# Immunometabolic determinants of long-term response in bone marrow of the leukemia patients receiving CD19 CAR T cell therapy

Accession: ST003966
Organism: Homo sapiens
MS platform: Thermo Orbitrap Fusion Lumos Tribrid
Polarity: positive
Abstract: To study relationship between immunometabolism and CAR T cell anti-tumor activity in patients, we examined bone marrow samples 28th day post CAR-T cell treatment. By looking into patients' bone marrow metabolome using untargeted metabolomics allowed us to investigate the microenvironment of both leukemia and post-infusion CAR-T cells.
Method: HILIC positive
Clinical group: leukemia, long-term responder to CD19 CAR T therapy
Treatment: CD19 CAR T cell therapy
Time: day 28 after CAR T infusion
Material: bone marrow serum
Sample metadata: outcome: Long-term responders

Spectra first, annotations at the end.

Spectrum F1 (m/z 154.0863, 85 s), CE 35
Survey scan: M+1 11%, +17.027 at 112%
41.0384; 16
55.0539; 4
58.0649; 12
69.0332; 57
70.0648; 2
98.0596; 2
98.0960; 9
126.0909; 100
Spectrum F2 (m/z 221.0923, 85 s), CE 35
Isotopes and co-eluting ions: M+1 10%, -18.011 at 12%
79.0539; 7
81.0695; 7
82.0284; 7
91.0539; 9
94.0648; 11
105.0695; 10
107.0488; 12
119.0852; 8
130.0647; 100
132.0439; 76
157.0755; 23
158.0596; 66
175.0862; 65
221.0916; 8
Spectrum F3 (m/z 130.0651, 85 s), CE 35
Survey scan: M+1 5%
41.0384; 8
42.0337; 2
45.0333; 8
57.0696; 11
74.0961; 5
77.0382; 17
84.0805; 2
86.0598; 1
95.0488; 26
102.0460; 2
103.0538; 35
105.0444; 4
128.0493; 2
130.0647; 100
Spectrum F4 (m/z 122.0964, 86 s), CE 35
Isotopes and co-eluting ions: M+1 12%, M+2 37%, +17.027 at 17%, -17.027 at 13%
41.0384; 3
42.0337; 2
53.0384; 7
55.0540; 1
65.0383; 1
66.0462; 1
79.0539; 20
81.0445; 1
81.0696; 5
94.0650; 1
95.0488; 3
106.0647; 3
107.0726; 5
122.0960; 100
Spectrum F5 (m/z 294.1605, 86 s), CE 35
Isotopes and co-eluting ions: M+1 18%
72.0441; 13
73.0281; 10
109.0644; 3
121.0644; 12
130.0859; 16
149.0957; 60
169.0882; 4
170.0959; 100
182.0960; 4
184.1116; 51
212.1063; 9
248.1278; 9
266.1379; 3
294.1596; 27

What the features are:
F1 (154.0863): Fragment formulas: 126.0909 C7H12NO+, 69.0332 C4H5O+, 58.0649 C3H8N+, 41.0384 C3H5+. Composition C8H12NO2+; not identified further. Class: Carboxylic acids and derivatives. Confidence 1.00.
F2 (221.0923): Ion C11H13N2O3+, likely [M+H]+ of C11H12N2O3; structure open.
Candidates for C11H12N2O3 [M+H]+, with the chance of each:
- Oxindolylalanine, NC(CC1C(=O)Nc2ccccc21)C(=O)O 47%
- O=C(O)C1CC2c3ccccc3NOC2N1 7%
- O=C(O)C1CC2(O)c3ccccc3NC2N1 4%
- O=C(O)C1NC2Nc3ccccc3C2C1O 4%
- something else 38%
F3 (130.0651): Composition C9H8N+; not identified further.
F4 (122.0964): Ion C8H12N+, likely [M+H]+ of C8H11N; structure open. Class: Pyridines and derivatives. Confidence 0.97.
Candidates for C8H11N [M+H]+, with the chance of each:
- 2,4,6-Trimethylpyridine, Cc1cc(C)nc(C)c1 37%
- 2,3,6-trimethylpyridine, Cc1ccc(C)c(C)n1 15%
- something else 48%
F5 (294.1605): Level 3: C18H19N3O | [M+H]+ | ondansetron or isomer | Cc1nccn1CC1CCc2c(c3ccccc3n2C)C1=O
